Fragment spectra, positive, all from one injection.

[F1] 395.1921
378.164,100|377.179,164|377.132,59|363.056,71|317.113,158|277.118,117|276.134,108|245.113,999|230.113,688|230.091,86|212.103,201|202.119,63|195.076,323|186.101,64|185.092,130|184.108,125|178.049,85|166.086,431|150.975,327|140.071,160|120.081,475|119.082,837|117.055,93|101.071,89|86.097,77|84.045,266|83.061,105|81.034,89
Likely formula C18H26N4O6 ([M+H]+, ion C18H27N4O6+). Class: Polypeptides. RT = 2.8 min.
Assigned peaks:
317.113 C16H17N2O5+
277.118 C14H17N2O4+
276.134 C14H18N3O3+
245.113 C10H17N2O5+
230.113 C9H16N3O4+
212.103 C9H14N3O3+
202.119 C8H16N3O3+
195.076 C9H11N2O3+
185.092 C8H13N2O3+
184.108 C8H14N3O2+
178.049 C9H8NO3+
166.086 C9H12NO2+
140.071 C7H10NO2+
120.081 C8H10N+
119.082 C4H11N2O2+
117.055 C5H9O3+
101.071 C4H9N2O+
86.097 C5H12N+
84.045 C4H6NO+
83.061 C4H7N2+
81.034 C5H5O+
Chance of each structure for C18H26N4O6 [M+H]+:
Thr-Gln-Phe, CC(O)C(N)C(=O)NC(CCC(N)=O)C(=O)NC(Cc1ccccc1)C(=O)O: 0.48
not listed: 0.52

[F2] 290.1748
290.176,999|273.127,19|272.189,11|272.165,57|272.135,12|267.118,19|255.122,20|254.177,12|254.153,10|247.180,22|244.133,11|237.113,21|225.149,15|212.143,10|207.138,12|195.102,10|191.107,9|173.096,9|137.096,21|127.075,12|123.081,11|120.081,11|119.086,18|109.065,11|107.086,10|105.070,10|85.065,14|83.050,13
Ion formula C17H24NO3+; adduct and structure open. RT = 3.2 min.
Assigned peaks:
290.176 C17H24NO3+ precursor
272.165 C17H22NO2+
244.133 C15H18NO2+
225.149 C13H21O3+
212.143 C15H18N+
207.138 C13H19O2+
195.102 C11H15O3+
191.107 C12H15O2+
173.096 C12H13O+
137.096 C9H13O+
127.075 C7H11O2+
123.081 C8H11O+
120.081 C8H10N+
119.086 C9H11+
109.065 C7H9O+
107.086 C8H11+
105.070 C8H9+
85.065 C5H9O+
83.050 C5H7O+

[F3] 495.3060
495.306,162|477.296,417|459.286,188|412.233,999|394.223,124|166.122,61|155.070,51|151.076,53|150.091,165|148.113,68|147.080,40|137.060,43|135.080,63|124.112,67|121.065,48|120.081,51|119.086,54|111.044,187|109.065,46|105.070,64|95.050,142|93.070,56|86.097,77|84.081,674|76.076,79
Ion formula C26H43N2O7+; adduct and structure open. RT = 3.4 min.
Assigned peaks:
495.306 C26H43N2O7+ precursor
477.296 C26H41N2O6+
459.286 C26H39N2O5+
412.233 C21H34NO7+
394.223 C21H32NO6+
166.122 C10H16NO+
155.070 C8H11O3+
151.076 C9H11O2+
150.091 C9H12NO+
148.113 C10H14N+
147.080 C10H11O+
137.060 C8H9O2+
135.080 C9H11O+
124.112 C8H14N+
121.065 C8H9O+
120.081 C8H10N+
119.086 C9H11+
111.044 C6H7O2+
109.065 C7H9O+
105.070 C8H9+
95.050 C6H7O+
93.070 C7H9+
86.097 C5H12N+
84.081 C5H10N+
76.076 C3H10NO+

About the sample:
Source given for the study: environmental samples
Acquired on: Q Exactive
Preparation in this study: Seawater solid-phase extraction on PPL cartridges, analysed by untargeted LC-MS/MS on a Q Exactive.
Material: coastal sea water DOM
Extract: PPL solid-phase extraction
Title: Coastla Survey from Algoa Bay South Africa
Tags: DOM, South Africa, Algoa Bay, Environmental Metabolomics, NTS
